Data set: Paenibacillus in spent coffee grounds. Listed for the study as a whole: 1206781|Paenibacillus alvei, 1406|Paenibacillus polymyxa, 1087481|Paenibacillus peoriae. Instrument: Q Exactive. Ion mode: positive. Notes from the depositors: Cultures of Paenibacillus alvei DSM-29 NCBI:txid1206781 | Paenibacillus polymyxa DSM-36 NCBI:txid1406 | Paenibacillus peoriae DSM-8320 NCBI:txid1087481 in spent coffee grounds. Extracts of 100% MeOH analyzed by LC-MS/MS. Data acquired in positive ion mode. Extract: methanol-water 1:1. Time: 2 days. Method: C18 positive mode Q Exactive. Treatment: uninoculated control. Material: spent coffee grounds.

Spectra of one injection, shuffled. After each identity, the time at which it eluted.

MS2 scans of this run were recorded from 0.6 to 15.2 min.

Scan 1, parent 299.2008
> 81.034   17 C5H5O+
> 95.049   11 C6H7O+
> 105.070   3 C8H9+
> 131.086   4 C10H11+
> 145.101   4 C11H13+
> 149.096   3 C10H13O+
> 187.148   5 C14H19+
> 253.195   3 C19H25+ (loss of CH2O2)
> 281.190   10 C20H25O+ (loss of H2O)
> 299.201   100 C20H27O2+ (precursor)
Assignment: Ion formula C20H27O2+; adduct and structure open. Retention 675 s.

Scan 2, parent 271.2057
> 81.070   13 C6H9+
> 95.086   10 C7H11+
> 107.086   8 C8H11+
> 147.117   9 C11H15+
> 159.117   8 C12H15+
> 213.164   9 C16H21+ (loss of C3H6O)
> 243.211   11 C18H27+ (loss of CO)
> 253.086   11
> 253.196   34 C19H25+ (loss of H2O)
> 271.206   100 C19H27O+ (precursor)
Assignment: Ion formula C19H27O+; adduct and structure open. Likely class: Steroids and steroid derivatives. Retention 479 s.
Chance of each structure: Dehydroepiandrosterone, CC12CCC3C(CC=C4CC(O)CCC43C)C1CCC2=O as [M+H-H2O]+ 0.30; CC12CCC3C(CCC4=CCCCC43C=O)C1CCC2O as [M+H-H2O]+ 0.17; CC12CCCC=C1CCC1C2=CCC2(C)C(=O)CCC12 as [M+H]+ 0.15; Xylarilongipin A, CC12CCC3(CC1)C(=CC1OCC4(O)CCCC3(C)C14)C2 as [M+H-H2O]+ 0.04; C=C1C=C2CCC3C(CCC4(C)C(=O)CCC34)C2CC1 as [M+H]+ 0.03; none of these 0.31

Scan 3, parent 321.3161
> 55.055   20 C4H7+
> 69.070   39 C5H9+
> 81.070   28 C6H9+
> 83.086   38 C6H11+
> 95.086   35 C7H11+
> 97.101   33 C7H13+
> 109.101   22 C8H13+
> 111.117   19 C8H15+
> 303.306   25 C22H39+ (loss of H2O)
> 321.315   100 C22H41O+ (precursor)
Assignment: Ion formula C22H41O+; adduct and structure open. Likely class: Fatty Acyls. Possibly formed in the source. Retention 765 s.

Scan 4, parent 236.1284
> 136.112   7 C9H14N+
> 138.066   5
> 148.112   14 C10H14N+ (loss of C3H4O3)
> 176.107   11 C11H14NO+ (loss of C2H4O2)
> 194.118   100 C11H16NO2+ (loss of C2H2O)
> 195.088   35
> 236.128   14 C13H18NO3+ (precursor)
Assignment: Likely formula C13H17NO3 ([M+H]+, ion C13H18NO3+). Retention 481 s.

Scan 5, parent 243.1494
> 69.045   5 C3H5N2+
> 81.034   2 C5H5O+
> 105.070   37 C8H9+
> 107.869   1
> 139.087   27 C7H11N2O+
> 144.098   1
> 173.108   3 C11H13N2+ (loss of C4H6O)
> 201.055   3
> 225.091   1
> 243.149   100 C15H19N2O+ (precursor)
Assignment: Ion formula C15H19N2O+; adduct and structure open. Retention 529 s.

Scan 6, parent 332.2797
> 67.055   25 C5H7+
> 69.070   12 C5H9+
> 81.070   40 C6H9+
> 95.086   41 C7H11+
> 109.101   22 C8H13+
> 121.101   13 C9H13+
> 123.117   17 C9H15+
> 261.221   18 C18H29O+ (loss of H9NO3)
> 279.232   100 C18H31O2+ (loss of 2 H2O + NH3)
> 297.243   12 C18H33O3+ (loss of H2O + NH3)
Assignment: Likely formula C18H34O4 ([M+NH4]+, ion C18H38NO4+). Likely class: Fatty Acyls. Retention 625 s.

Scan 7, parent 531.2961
> 57.070   64 C4H9+
> 85.029   29 C4H5O2+
> 85.065   36 C5H9O+
> 109.029   18 C6H5O2+
> 127.039   32 C6H7O3+
> 177.055   19 C10H9O3+
> 239.180   36 C18H23+
> 247.117   27 C11H19O6+
> 267.175   100 C19H23O+
> 285.185   46 C19H25O2+
Assignment: Ion formula C30H43O8+; adduct and structure open. Likely class: Prenol lipids. Retention 471 s.
Chance of each structure for C30H46O10 [M+H-2H2O]+: C=C1C2CCC3C4(C)CC(OC5OC(COC(=O)CC(C)C)C(O)C(O)C5O)CC(C(=O)O)C4CCC3(C2)C1O 0.35; C=C1C2CCC3C4(C)CC(OC5OC(CO)C(O)C(O)C5OC(=O)CC(C)C)CC(C(=O)O)C4CCC3(C2)C1O 0.10; none of these 0.55

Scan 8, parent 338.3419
> 57.070   35 C4H9+
> 69.070   50 C5H9+
> 81.070   34 C6H9+
> 83.086   54 C6H11+
> 95.086   37 C7H11+
> 97.101   56 C7H13+
> 135.117   28 C10H15+
> 303.305   32 C22H39+ (loss of H2O + NH3)
> 321.316   40 C22H41O+ (loss of NH3)
> 338.342   100 C22H44NO+ (precursor)
Assignment: Ion formula C22H44NO+; adduct and structure open. Likely class: Fatty Acyls. Retention 770 s.

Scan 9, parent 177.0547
> 68.998   11 C3HO2+
> 79.054   10 C6H7+ (loss of C4H2O3)
> 93.070   4 C7H9+ (loss of C3O3)
> 103.054   6 C8H7+ (loss of C2H2O3)
> 105.034   3 C7H5O+ (loss of C3H4O2)
> 107.049   20 C7H7O+ (loss of C3H2O2)
> 121.065   10 C8H9O+ (loss of C2O2)
> 131.049   8 C9H7O+ (loss of CH2O2)
> 149.060   12 C9H9O2+ (loss of CO)
> 177.055   100 C10H9O3+ (precursor)
Assignment: Ion formula C10H9O3+; adduct and structure open. Retention 438 s.

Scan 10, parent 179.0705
> 79.054   6 C6H7+
> 105.070   24 C8H9+ (loss of C2H2O3)
> 107.086   9 C8H11+ (loss of C2O3)
> 117.070   6 C9H9+ (loss of CH2O3)
> 119.049   8 C8H7O+ (loss of C2H4O2)
> 133.065   72 C9H9O+ (loss of CH2O2)
> 137.060   9 C8H9O2+ (loss of C2H2O)
> 151.075   9 C9H11O2+ (loss of CO)
> 161.060   32 C10H9O2+ (loss of H2O)
> 179.070   100 C10H11O3+ (precursor)
Assignment: Ion formula C10H11O3+; adduct and structure open. Retention 451 s.

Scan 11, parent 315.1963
> 97.029   29
> 119.086   30 C9H11+
> 131.086   24 C10H11+
> 145.101   39 C11H13+
> 157.102   27 C12H13+
> 251.180   43 C19H23+ (loss of CH2O2 + H2O)
> 269.192   30
> 279.174   71 C20H23O+ (loss of 2 H2O)
> 297.185   80 C20H25O2+ (loss of H2O)
> 315.197   100 C20H27O3+ (precursor)
Assignment: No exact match. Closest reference: Gitoxigenin, CC12CCC(O)CC1CCC1C2CCC2(C)C(C3=CC(=O)OC3)C(O)CC12O ([M+H-H2O]+ 373.2373), shifted by -58.0419 (-C3H6O). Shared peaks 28, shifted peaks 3. Ion formula C20H27O3+. The link is tentative. Retention 553 s.

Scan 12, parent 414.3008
> 76.040   37 C2H6NO2+
> 81.070   23 C6H9+
> 107.086   21 C8H11+
> 158.081   23 C7H12NO3+
> 161.133   20 C12H17+
> 211.149   22 C16H19+
> 215.179   26 C16H23+
> 321.257   41 C24H33+ (loss of C2H7NO3)
> 339.268   40 C24H35O+ (loss of C2H5NO2)
> 414.301   100 C26H40NO3+ (precursor)
Assignment: Ion formula C26H40NO3+; adduct and structure open. Likely class: Steroids and steroid derivatives. Retention 588 s.

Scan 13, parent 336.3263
> 67.055   44 C5H7+
> 69.070   60 C5H9+
> 81.070   83 C6H9+
> 83.086   69 C6H11+
> 95.086   100 C7H11+
> 97.101   48 C7H13+
> 109.101   52 C8H13+
> 123.117   34 C9H15+
> 319.300   75 C22H39O+ (loss of NH3)
> 336.325   45 C22H42NO+ (precursor)
Assignment: Likely formula C22H41NO ([M+H]+, ion C22H42NO+). Retention 740 s.

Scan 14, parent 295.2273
> 67.055   44 C5H7+
> 71.050   46 C4H7O+
> 81.070   85 C6H9+
> 93.070   57 C7H9+
> 95.086   87 C7H11+
> 107.086   63 C8H11+
> 109.101   44 C8H13+
> 121.101   86 C9H13+
> 135.117   63 C10H15+
> 277.217   100 C18H29O2+ (loss of H2O)
Assignment: Ion formula C18H31O3+; adduct and structure open. Retention 589 s.

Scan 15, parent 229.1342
> 57.070   3 C4H9+
> 69.034   4 C4H5O+
> 69.045   2
> 81.034   3 C5H5O+
> 85.065   3 C5H9O+
> 97.028   2
> 105.070   30 C8H9+
> 125.071   62 C6H9N2O+
> 127.039   3
> 229.134   100 C14H17N2O+ (precursor)
Assignment: Ion formula C14H17N2O+; adduct and structure open. Retention 458 s.

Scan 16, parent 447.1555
> 81.034   100 C5H5O+
> 130.065   20 C9H8N+
> 163.039   67 C9H7O3+
> 196.075   12 C13H10NO+
> 210.092   6 C14H12NO+
> 222.091   6 C15H12NO+
> 268.097   27 C16H14NO3+
> 285.124   22 C16H17N2O3+
> 359.139   9 C22H19N2O3+ (loss of C3H4O3)
> 401.150   6 C24H21N2O4+ (loss of CH2O2)
Assignment: Likely formula C25H22N2O6 ([M+H]+, ion C25H23N2O6+). Likely class: Carboxylic acids and derivatives. Retention 493 s.
Chance of each structure for C25H22N2O6 [M+H]+: O=C(O)C(Cc1c[nH]c2ccccc12)N(Cc1ccco1)C(=O)C=Cc1ccc(O)c(O)c1 (in silico) 0.22; none of these 0.78

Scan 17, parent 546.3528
> 86.097   14 C5H12N+
> 95.085   2 C7H11+
> 104.107   100 C5H14NO+
> 146.982   12 C2H5NaO4P+
> 160.076   8
> 341.304   6 C21H41O3+
> 445.023   2
> 469.115   2
> 487.279   15 C23H45NaO7P+ (loss of C3H9N)
> 546.349   4 C26H54NNaO7P+ (precursor)
Assignment: [M+Na]+ of LPC 18:0, C26H54NO7P; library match, given at the level the spectrum supports. Retention 684 s.

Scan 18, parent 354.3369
> 67.055   3
> 69.070   3
> 72.081   100 C4H10N+
> 81.070   4 C6H9+
> 90.091   23 C4H12NO+
> 93.070   3
> 97.101   3
> 98.097   4 C6H12N+
> 309.279   39 C20H37O2+ (loss of C2H7N)
> 354.337   67 C22H44NO2+ (precursor)
Assignment: Likely formula C22H43NO2 ([M+H]+, ion C22H44NO2+). Likely class: Fatty Acyls. Retention 641 s.
Chance of each structure for C22H43NO2 [M+H]+: 1-(dimethylamino)ethyl (Z)-octadec-9-enoate, CCCCCCCCC=CCCCCCCCC(=O)OC(C)N(C)C 0.37; 2-(dimethylamino)ethyl (Z)-octadec-9-enoate, CCCCCCCCC=CCCCCCCCC(=O)OCCN(C)C 0.14; none of these 0.49

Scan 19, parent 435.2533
> 81.070   4 C6H9+
> 137.024   5 C7H5O3+
> 137.060   100 C8H9O2+
> 147.117   3
> 155.011   3
> 217.087   12 C13H13O3+
> 225.164   3
> 237.164   7 C18H21+
> 417.243   6 C28H33O3+ (loss of H2O)
> 435.253   28 C28H35O4+ (precursor)
Assignment: Level 4: C28H35O4+. Retention 659 s.

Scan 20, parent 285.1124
> 81.034   4
> 93.070   2
> 133.065   2
> 147.081   2
> 175.076   37 C11H11O2+
> 187.087   5
> 211.075   3
> 217.086   100 C13H13O3+ (loss of C4H4O)
> 239.180   4
> 285.113   72 C17H17O4+ (precursor)
Assignment: Ion formula C17H17O4+; adduct and structure open. Retention 501 s.

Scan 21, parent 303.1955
> 107.086   20 C8H11+
> 119.085   25 C9H11+
> 131.086   47 C10H11+
> 197.132   15 C15H17+
> 211.148   77 C16H19+ (loss of C3H8O3)
> 229.122   19 C15H17O2+ (loss of C4H10O)
> 239.179   37 C18H23+ (loss of CH2O2 + H2O)
> 257.154   18 C17H21O2+ (loss of C2H6O)
> 285.185   100 C19H25O2+ (loss of H2O)
> 303.196   54 C19H27O3+ (precursor)
Assignment: Ion formula C19H27O3+; adduct and structure open. Retention 459 s.

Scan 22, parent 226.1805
> 81.070   27 C6H9+
> 83.086   24 C6H11+
> 95.086   20 C7H11+
> 97.101   16 C7H13+
> 107.085   16 C8H11+
> 121.101   12 C9H13+
> 163.148   28 C12H19+ (loss of CH5NO2)
> 180.175   80 C12H22N+ (loss of CH2O2)
> 208.170   23 C13H22NO+ (loss of H2O)
> 226.180   100 C13H24NO2+ (precursor)
Assignment: Ion formula C13H24NO2+; adduct and structure open. Retention 482 s.
